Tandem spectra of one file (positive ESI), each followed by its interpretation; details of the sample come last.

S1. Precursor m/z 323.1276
> 323.127  63 precursor
> 292.107  10
> 291.101  100 C19H15O3+ (loss of CH4O)
> 279.102  18 C18H15O3+ (loss of C2H4O)
> 276.078  19 C18H12O3+•
> 263.107  24 C18H15O2+ (loss of C2H4O2)
> 260.083  22 C18H12O2+•
> 259.075  36 C18H11O2+ (loss of C2H8O2)
> 248.083  29 C17H12O2+•
> 247.075  16 C17H11O2+ (loss of C3H8O2)
> 232.088  9
> 231.080  47 C17H11O+ (loss of C3H8O3)
> 220.089  11 C16H12O+•
> 219.080  23 C16H11O+
> 203.086  28 C16H11+
> 202.078  18 C16H10+•
> 199.075  15 C13H11O2+
> 161.060  63 C10H9O2+
> 137.060  22 C8H9O2+
> 105.070  16 C8H9+
> 95.086  10 C7H11+
> 81.071  11 C6H9+
Assignment: Composition C20H19O4+; not identified further. Energy setting: 27.5.

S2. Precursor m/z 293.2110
> 293.211  34 precursor
> 275.201  71 C18H27O2+ (loss of H2O)
> 147.117  19 C11H15+
> 145.101  16 C11H13+
> 133.101  26 C10H13+
> 131.086  15 C10H11+
> 121.102  16 C9H13+
> 119.086  37 C9H11+
> 109.101  17 C8H13+
> 109.065  29 C7H9O+
> 107.086  26 C8H11+
> 105.070  45 C8H9+
> 95.086  35 C7H11+
> 95.050  22 C6H7O+
> 93.070  34 C7H9+
> 91.055  34 C7H7+
> 83.086  18 C6H11+
> 81.071  100 C6H9+
> 79.055  46 C6H7+
> 69.071  26 C5H9+
> 67.055  46 C5H7+
> 55.055  24 C4H7+
Assignment: Composition C18H29O3+; not identified further. Likely class: Fatty Acyls. Energy setting: 27.5.

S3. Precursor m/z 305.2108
> 273.185  34 C18H25O2+ (loss of CH4O)
> 263.058  34
> 157.102  26 C12H13+
> 145.101  81 C11H13+
> 143.086  64 C11H11+
> 137.060  47 C8H9O2+
> 133.101  29 C10H13+
> 131.086  96 C10H11+
> 129.070  23 C10H9+
> 121.101  34 C9H13+
> 119.086  40 C9H11+
> 117.070  48 C9H9+
> 107.086  46 C8H11+
> 105.070  77 C8H9+
> 95.086  42 C7H11+
> 93.070  83 C7H9+
> 91.055  100 C7H7+
> 81.071  85 C6H9+
> 79.055  73 C6H7+
> 69.071  34 C5H9+
> 67.055  52 C5H7+
> 55.055  47 C4H7+
Assignment: Composition C19H29O3+; not identified further. Energy setting: 27.5.

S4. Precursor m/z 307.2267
> 275.201  57 C18H27O2+ (loss of CH4O)
> 219.174  100 C15H23O+ (loss of C4H8O2)
> 159.117  16 C12H15+
> 145.101  16 C11H13+
> 133.101  24 C10H13+
> 131.085  21 C10H11+
> 119.086  26 C9H11+
> 117.070  17 C9H9+
> 109.065  23 C7H9O+
> 107.086  20 C8H11+
> 105.070  39 C8H9+
> 97.065  37 C6H9O+
> 95.086  32 C7H11+
> 93.070  40 C7H9+
> 91.055  44 C7H7+
> 81.071  71 C6H9+
> 79.055  39 C6H7+
> 69.071  25 C5H9+
> 67.055  39 C5H7+
> 57.034  21 C3H5O+
> 55.055  15 C4H7+
> 55.019  25 C3H3O+
Assignment: Composition C19H31O3+; not identified further. Energy setting: 27.5.

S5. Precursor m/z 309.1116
> 309.112  100 precursor
> 294.088  38 C18H14O4+•
> 291.102  8 C19H15O3+ (loss of H2O)
> 281.117  15 C18H17O3+ (loss of CO)
> 279.065  9 C17H11O4+ (loss of C2H6)
> 277.086  8 C18H13O3+ (loss of CH4O)
> 266.094  12 C17H14O3+•
> 261.055  9 C17H9O3+ (loss of C2H8O)
> 251.070  21 C16H11O3+ (loss of C3H6O)
> 249.091  16 C17H13O2+ (loss of C2H4O2)
> 234.067  9 C16H10O2+•
> 233.060  19 C16H9O2+ (loss of C3H8O2)
> 221.096  7 C16H13O+ (loss of C3H4O3)
> 219.080  9 C16H11O+ (loss of C3H6O3)
> 218.073  6 C16H10O+•
> 217.065  5 C16H9O+ (loss of C3H8O3)
> 206.072  8 C15H10O+•
> 205.065  10 C15H9O+
> 191.086  9 C15H11+
> 189.070  6 C15H9+
> 178.077  10 C14H10+•
> 147.044  9 C9H7O2+
Assignment: Composition C19H17O4+; not identified further. Energy setting: 27.5.

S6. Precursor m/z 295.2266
> 277.216  100 C18H29O2+ (loss of H2O)
> 231.211  14 C17H27+ (loss of CH2O2 + H2O)
> 165.128  15 C11H17O+
> 151.112  61 C10H15O+
> 147.117  15 C11H15+
> 133.101  25 C10H13+
> 121.101  14 C9H13+
> 109.102  22 C8H13+
> 107.086  31 C8H11+
> 105.070  26 C8H9+
> 95.086  26 C7H11+
> 95.050  50 C6H7O+
> 93.070  53 C7H9+
> 91.055  31 C7H7+
> 83.050  22 C5H7O+
> 81.071  63 C6H9+
> 81.034  91 C5H5O+
> 79.055  46 C6H7+
> 69.071  54 C5H9+
> 67.055  73 C5H7+
> 55.055  34 C4H7+
> 53.039  24 C4H5+
Assignment: Composition C18H31O3+; not identified further. Energy setting: 27.5.

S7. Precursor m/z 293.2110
> 275.201  100 C18H27O2+ (loss of H2O)
> 257.190  23 C18H25O+ (loss of 2 H2O)
> 189.112  30
> 149.096  94 C10H13O+
> 147.117  14 C11H15+
> 133.102  20 C10H13+
> 125.096  32 C8H13O+
> 121.102  16 C9H13+
> 119.086  19 C9H11+
> 117.070  12 C9H9+
> 109.102  18 C8H13+
> 107.086  64 C8H11+
> 107.049  45 C7H7O+
> 105.070  30 C8H9+
> 97.102  35 C7H13+
> 93.070  31 C7H9+
> 91.055  23 C7H7+
> 83.086  18 C6H11+
> 81.071  29 C6H9+
> 79.055  81 C6H7+
> 67.055  37 C5H7+
> 55.055  56 C4H7+
Assignment: Composition C18H29O3+; not identified further. Likely class: Fatty Acyls. Energy setting: 27.5.

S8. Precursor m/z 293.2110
> 293.210  29 precursor
> 275.201  100 C18H27O2+ (loss of H2O)
> 257.190  16 C18H25O+ (loss of 2 H2O)
> 147.117  14 C11H15+
> 145.101  14 C11H13+
> 133.101  19 C10H13+
> 131.086  14 C10H11+
> 121.065  13 C8H9O+
> 119.086  15 C9H11+
> 109.102  10 C8H13+
> 109.065  12 C7H9O+
> 107.086  18 C8H11+
> 105.070  29 C8H9+
> 95.086  22 C7H11+
> 95.050  11 C6H7O+
> 93.070  27 C7H9+
> 91.055  23 C7H7+
> 81.071  36 C6H9+
> 79.055  21 C6H7+
> 69.071  29 C5H9+
> 67.055  29 C5H7+
> 55.055  16 C4H7+
Assignment: Ion C18H29O3+, likely [M+H]+ of C18H28O3; structure open. Likely class: Fatty Acyls. Energy setting: 27.5.

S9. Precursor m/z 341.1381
> 311.128  9 C19H19O4+ (loss of CH2O)
> 292.109  5
> 291.101  7 C19H15O3+ (loss of CH6O2)
> 279.101  10 C18H15O3+ (loss of C2H6O2)
> 251.107  12 C17H15O2+ (loss of C3H6O3)
> 247.076  5 C17H11O2+ (loss of C3H10O3)
> 231.081  7 C17H11O+
> 219.080  11 C16H11O+
> 203.086  7 C16H11+
> 202.078  5
> 199.076  9 C13H11O2+
> 191.086  9 C15H11+
> 190.077  4
> 187.075  8 C12H11O2+
> 175.075  39 C11H11O2+
> 161.060  10 C10H9O2+
> 137.060  100 C8H9O2+
> 132.057  4
> 122.037  9
> 94.042  4
> 91.055  5 C7H7+
> 70.000  5
Assignment: Composition C20H21O5+; not identified further. Energy setting: 27.5.

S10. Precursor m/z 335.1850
> 321.063  38
> 320.055  15
> 292.060  42
> 257.154  29 C17H21O2+ (loss of C2H6O3)
> 235.062  14
> 215.143  46 C15H19O+
> 197.133  100 C15H17+
> 182.109  26 C14H14+•
> 169.101  23 C13H13+
> 167.086  27 C13H11+
> 159.117  21 C12H15+
> 157.101  20 C12H13+
> 155.086  41 C12H11+
> 145.101  26 C11H13+
> 131.086  19 C10H11+
> 107.086  18 C8H11+
> 105.070  37 C8H9+
> 95.086  18 C7H11+
> 93.070  18 C7H9+
> 91.055  20 C7H7+
> 81.071  41 C6H9+
> 79.055  19 C6H7+
Assignment: Composition C19H27O5+; not identified further. Energy setting: 27.5.

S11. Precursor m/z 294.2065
> 141.127  3
> 137.060  100 C8H9O2+
> 122.036  7
> 94.042  3
Assignment: Composition C17H28NO3+; not identified further. Likely class: Phenols. Energy setting: 27.5.

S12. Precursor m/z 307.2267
> 307.227  85 precursor
> 289.216  29 C19H29O2+ (loss of H2O)
> 275.201  29 C18H27O2+ (loss of CH4O)
> 229.122  24
> 201.127  18
> 165.128  100 C11H17O+
> 145.101  15 C11H13+
> 133.102  15 C10H13+
> 131.086  18 C10H11+
> 119.086  24 C9H11+
> 109.065  53 C7H9O+
> 107.086  34 C8H11+
> 105.070  31 C8H9+
> 95.086  26 C7H11+
> 95.050  39 C6H7O+
> 93.071  30 C7H9+
> 91.055  24 C7H7+
> 81.071  43 C6H9+
> 79.055  31 C6H7+
> 69.071  20 C5H9+
> 67.055  39 C5H7+
> 55.055  23 C4H7+
Assignment: Composition C19H31O3+; not identified further. Energy setting: 27.5.
Structure candidates for C19H30O3 [M+H]+, most likely first: 9-(3-methyl-5-pentylfuran-2-yl)non-8-enoic acid, CCCCCc1cc(C)c(C=CCCCCCCC(=O)O)o1: 0.17; none of these: 0.83

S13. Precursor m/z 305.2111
> 305.212  76 precursor
> 273.185  55 C18H25O2+ (loss of CH4O)
> 177.091  86 C11H13O2+
> 159.081  40 C11H11O+
> 149.096  86 C10H13O+
> 135.081  36 C9H11O+
> 133.065  91 C9H9O+
> 131.086  81 C10H11+
> 121.101  52 C9H13+
> 117.070  50 C9H9+
> 107.086  64 C8H11+
> 107.050  65 C7H7O+
> 105.070  63 C8H9+
> 95.086  31 C7H11+
> 95.050  37 C6H7O+
> 93.070  72 C7H9+
> 91.055  64 C7H7+
> 81.071  100 C6H9+
> 81.034  32 C5H5O+
> 79.055  85 C6H7+
> 67.055  61 C5H7+
> 55.055  31 C4H7+
Assignment: Composition C19H29O3+; not identified further. Energy setting: 27.5.

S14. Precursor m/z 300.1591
> 300.159  100 precursor
> 283.133  67 C18H19O3+ (loss of NH3)
> 268.109  49 C17H16O3+•
> 256.110  9 C16H16O3+•
> 255.101  12 C16H15O3+ (loss of C2H7N)
> 254.094  41 C16H14O3+•
> 253.086  35
> 252.114  55 C17H16O2+•
> 251.107  10 C17H15O2+ (loss of CH7NO)
> 241.086  10 C15H13O3+ (loss of C3H9N)
> 239.070  21
> 237.091  45 C16H13O2+ (loss of C2H9NO)
> 236.083  16 C16H12O2+•
> 235.075  10
> 225.091  17 C15H13O2+ (loss of C3H9NO)
> 224.083  24 C15H12O2+•
> 211.075  16 C14H11O2+ (loss of C4H11NO)
> 209.096  11 C15H13O+ (loss of C3H9NO2)
> 208.088  11 C15H12O+•
> 207.080  10 C15H11O+ (loss of C3H11NO2)
> 136.062  10
> 107.050  9 C7H7O+
Assignment: Composition C18H22NO3+; not identified further. Energy setting: 27.5.

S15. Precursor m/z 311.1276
> 311.128  100 precursor
> 296.104  56 C18H16O4+•
> 281.081  40 C17H13O4+ (loss of C2H6)
> 279.102  54 C18H15O3+ (loss of CH4O)
> 265.085  6 C17H13O3+ (loss of C2H6O)
> 264.078  14 C17H12O3+•
> 263.070  28 C17H11O3+ (loss of C2H8O)
> 253.086  7 C16H13O3+ (loss of C3H6O)
> 251.107  17 C17H15O2+ (loss of C2H4O2)
> 249.091  6 C17H13O2+ (loss of C2H6O2)
> 248.083  5
> 247.075  11 C17H11O2+ (loss of C2H8O2)
> 246.067  6 C17H10O2+•
> 236.083  18 C16H12O2+•
> 235.075  17 C16H11O2+ (loss of C3H8O2)
> 225.091  6 C15H13O2+ (loss of C4H6O2)
> 221.096  6 C16H13O+ (loss of C3H6O3)
> 221.060  6 C15H9O2+ (loss of C4H10O2)
> 219.080  14 C16H11O+ (loss of C3H8O3)
> 208.088  14 C15H12O+•
> 191.085  7 C15H11+
> 137.060  13 C8H9O2+
Assignment: Composition C19H19O4+; not identified further. Energy setting: 27.5.

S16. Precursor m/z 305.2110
> 305.211  100 precursor
> 273.185  9 C18H25O2+ (loss of CH4O)
> 147.080  7 C10H11O+
> 145.101  7 C11H13+
> 131.086  7 C10H11+
> 125.096  7 C8H13O+
> 119.086  13 C9H11+
> 117.070  7 C9H9+
> 107.086  7 C8H11+
> 107.050  5 C7H7O+
> 105.070  11 C8H9+
> 97.102  7 C7H13+
> 95.086  5 C7H11+
> 95.050  6 C6H7O+
> 93.070  9 C7H9+
> 91.055  13 C7H7+
> 83.086  5 C6H11+
> 81.071  15 C6H9+
> 79.055  12 C6H7+
> 69.071  5 C5H9+
> 67.055  8 C5H7+
> 55.055  13 C4H7+
Assignment: Composition C19H29O3+; not identified further. Energy setting: 27.5.

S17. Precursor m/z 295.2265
> 277.216  51 C18H29O2+ (loss of H2O)
> 179.143  100 C12H19O+
> 151.112  19 C10H15O+
> 135.117  44 C10H15+
> 133.102  16 C10H13+
> 121.101  37 C9H13+
> 119.086  14 C9H11+
> 109.101  23 C8H13+
> 107.086  38 C8H11+
> 105.070  21 C8H9+
> 99.081  40 C6H11O+
> 95.086  47 C7H11+
> 93.070  73 C7H9+
> 91.055  27 C7H7+
> 83.086  17 C6H11+
> 83.050  19 C5H7O+
> 81.071  59 C6H9+
> 79.055  58 C6H7+
> 71.086  48 C5H11+
> 69.071  26 C5H9+
> 67.055  67 C5H7+
> 55.055  28 C4H7+
Assignment: Ion C18H31O3+, likely [M+H]+ of C18H30O3; structure open. Energy setting: 27.5.

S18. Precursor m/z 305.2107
> 305.211  100 precursor
> 273.185  6 C18H25O2+ (loss of CH4O)
> 147.080  5 C10H11O+
> 145.101  4 C11H13+
> 133.065  4 C9H9O+
> 131.086  5 C10H11+
> 125.096  4 C8H13O+
> 119.086  9 C9H11+
> 117.070  5 C9H9+
> 107.086  6 C8H11+
> 107.049  4 C7H7O+
> 105.070  8 C8H9+
> 97.102  5 C7H13+
> 95.086  5 C7H11+
> 93.070  9 C7H9+
> 91.055  9 C7H7+
> 83.086  4 C6H11+
> 81.070  10 C6H9+
> 79.055  11 C6H7+
> 69.071  4 C5H9+
> 67.055  7 C5H7+
> 55.055  10 C4H7+
Assignment: Composition C19H29O3+; not identified further. Energy setting: 27.5.

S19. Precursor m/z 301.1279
> 283.118  22 C14H19O6+ (loss of H2O)
> 265.107  17 C14H17O5+ (loss of 2 H2O)
> 241.069  9
> 187.097  9 C9H15O4+
> 169.086  15 C9H13O3+
> 169.050  8 C8H9O4+
> 157.050  8 C7H9O4+
> 151.075  100 C9H11O2+
> 141.091  16 C8H13O2+
> 125.060  11 C7H9O2+
> 123.081  98 C8H11O+
> 109.065  6 C7H9O+
> 105.070  8 C8H9+
> 97.065  5 C6H9O+
> 95.086  75 C7H11+
> 93.070  7 C7H9+
> 81.071  42 C6H9+
> 79.055  8 C6H7+
> 69.034  9 C4H5O+
> 67.055  15 C5H7+
> 55.055  5 C4H7+
> 55.019  9 C3H3O+
Assignment: Composition C14H21O7+; not identified further. Energy setting: 27.5.

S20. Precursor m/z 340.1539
> 340.155  6 precursor
> 322.143  6 C20H20NO3+ (loss of H2O)
> 281.117  100 C18H17O3+ (loss of C2H5NO)
> 266.094  18 C17H14O3+•
> 251.070  22 C16H11O3+ (loss of C4H11NO)
> 250.099  40 C17H14O2+•
> 249.091  51 C17H13O2+ (loss of C3H9NO2)
> 237.091  7 C16H13O2+
> 235.075  10 C16H11O2+
> 234.068  19 C16H10O2+•
> 233.060  12
> 221.096  20 C16H13O+
> 218.073  15 C16H10O+•
> 217.065  14
> 207.081  6 C15H11O+
> 206.072  9
> 205.065  6 C15H9O+
> 191.086  7 C15H11+
> 189.070  8 C15H9+
> 178.078  11 C14H10+•
> 86.061  9 C4H8NO+
> 58.066  15 C3H8N+
Assignment: Ion C20H22NO4+, likely [M+H]+ of C20H21NO4; structure open. Energy setting: 27.5.
Structure candidates for C20H21NO4 [M+H]+, most likely first: N-Acetylstepharine, COc1cc2c3c(c1OC)C1(C=CC(=O)C=C1)CC3N(C(C)=O)CC2: 0.11; COc1c(O)c2c3c(c1OC)-c1ccccc1CC3N(C(C)=O)CC2 (in silico): 0.04; COC1=CC=C2C3Cc4ccc(OC)c5c4C2(CCN3C(C)=O)C1O5 (in silico): 0.03; none of these: 0.82

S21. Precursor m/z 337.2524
> 337.252  100 precursor
> 319.242  20 C24H31+ (loss of H2O)
> 279.211  22 C21H27+ (loss of C3H6O)
> 223.148  15 C17H19+
> 209.133  15 C16H17+
> 197.133  12 C15H17+
> 195.117  14 C15H15+
> 183.117  12 C14H15+
> 181.101  12 C14H13+
> 169.101  13 C13H13+
> 159.117  13 C12H15+
> 157.101  13 C12H13+
> 145.101  15 C11H13+
> 143.085  11 C11H11+
> 119.086  16 C9H11+
> 107.086  14 C8H11+
> 105.070  19 C8H9+
> 95.086  17 C7H11+
> 93.070  15 C7H9+
> 85.065  14 C5H9O+
> 81.071  18 C6H9+
> 69.071  13 C5H9+
Assignment: Composition C24H33O+; not identified further. Energy setting: 27.5.

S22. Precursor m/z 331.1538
> 316.089  13
> 287.128  41 C17H19O4+ (loss of C2H4O)
> 285.112  18 C17H17O4+ (loss of C2H6O)
> 255.101  27 C16H15O3+ (loss of C3H8O2)
> 253.123  17 C17H17O2+ (loss of C2H6O3)
> 253.085  14 C16H13O3+ (loss of C3H10O2)
> 227.107  27 C15H15O2+
> 223.075  14
> 221.095  12 C16H13O+
> 210.067  11 C14H10O2+•
> 195.081  24 C14H11O+
> 189.091  35 C12H13O2+
> 165.070  14 C13H9+
> 163.075  20 C10H11O2+
> 161.060  17 C10H9O2+
> 151.075  100 C9H11O2+
> 149.060  13 C9H9O2+
> 137.060  79 C8H9O2+
> 129.070  14 C10H9+
> 119.049  19 C8H7O+
> 98.985  27
> 91.055  30 C7H7+
Assignment: Composition C19H23O5+; not identified further. Energy setting: 27.5.

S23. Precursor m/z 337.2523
> 337.252  100 precursor
> 319.242  18 C24H31+ (loss of H2O)
> 279.211  24 C21H27+ (loss of C3H6O)
> 223.148  17 C17H19+
> 221.132  11 C17H17+
> 211.148  11 C16H19+
> 209.133  15 C16H17+
> 197.133  16 C15H17+
> 195.117  14 C15H15+
> 183.117  13 C14H15+
> 169.101  11 C13H13+
> 157.101  13 C12H13+
> 143.086  12 C11H11+
> 131.086  13 C10H11+
> 119.086  13 C9H11+
> 107.086  12 C8H11+
> 105.070  23 C8H9+
> 95.086  18 C7H11+
> 93.070  12 C7H9+
> 85.065  19 C5H9O+
> 81.071  21 C6H9+
> 69.071  13 C5H9+
Assignment: Composition C24H33O+; not identified further. Energy setting: 27.5.

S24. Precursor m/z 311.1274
> 311.128  100 precursor
> 296.104  53 C18H16O4+•
> 281.081  35 C17H13O4+ (loss of C2H6)
> 279.102  48 C18H15O3+ (loss of CH4O)
> 265.085  6 C17H13O3+ (loss of C2H6O)
> 264.078  13 C17H12O3+•
> 263.070  29 C17H11O3+ (loss of C2H8O)
> 253.086  6 C16H13O3+ (loss of C3H6O)
> 251.107  12 C17H15O2+ (loss of C2H4O2)
> 248.083  5
> 247.075  5 C17H11O2+ (loss of C2H8O2)
> 246.068  6 C17H10O2+•
> 236.083  16 C16H12O2+•
> 235.075  16 C16H11O2+ (loss of C3H8O2)
> 225.091  5 C15H13O2+ (loss of C4H6O2)
> 221.096  7 C16H13O+ (loss of C3H6O3)
> 221.060  5 C15H9O2+ (loss of C4H10O2)
> 219.080  8 C16H11O+ (loss of C3H8O3)
> 208.088  12 C15H12O+•
> 197.096  4 C14H13O+
> 178.078  4
> 165.070  6 C13H9+
Assignment: Composition C19H19O4+; not identified further. Energy setting: 27.5.

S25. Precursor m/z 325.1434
> 325.143  34 precursor
> 310.120  47 C19H18O4+•
> 295.129  6
> 295.097  39 C18H15O4+ (loss of C2H6)
> 294.125  100 C19H18O3+•
> 279.102  42 C18H15O3+ (loss of C2H6O)
> 277.086  7 C18H13O3+ (loss of C2H8O)
> 267.101  7 C17H15O3+ (loss of C3H6O)
> 251.107  23 C17H15O2+ (loss of C3H6O2)
> 249.091  4 C17H13O2+ (loss of C3H8O2)
> 236.083  17 C16H12O2+•
> 235.075  7 C16H11O2+ (loss of C4H10O2)
> 233.096  4
> 223.111  5 C16H15O+
> 221.096  4
> 220.088  9
> 219.080  5 C16H11O+
> 208.088  5
> 207.081  5 C15H11O+
> 191.086  5 C15H11+
> 163.039  18 C9H7O3+
> 135.044  4
Assignment: Composition C20H21O4+; not identified further. Energy setting: 27.5.

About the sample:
Study organism: Liriodendron chinense
Instrument: Q Exactive
Title: Reference metabolome of Liriodendron chinense, several tissues, redundant spectra removed
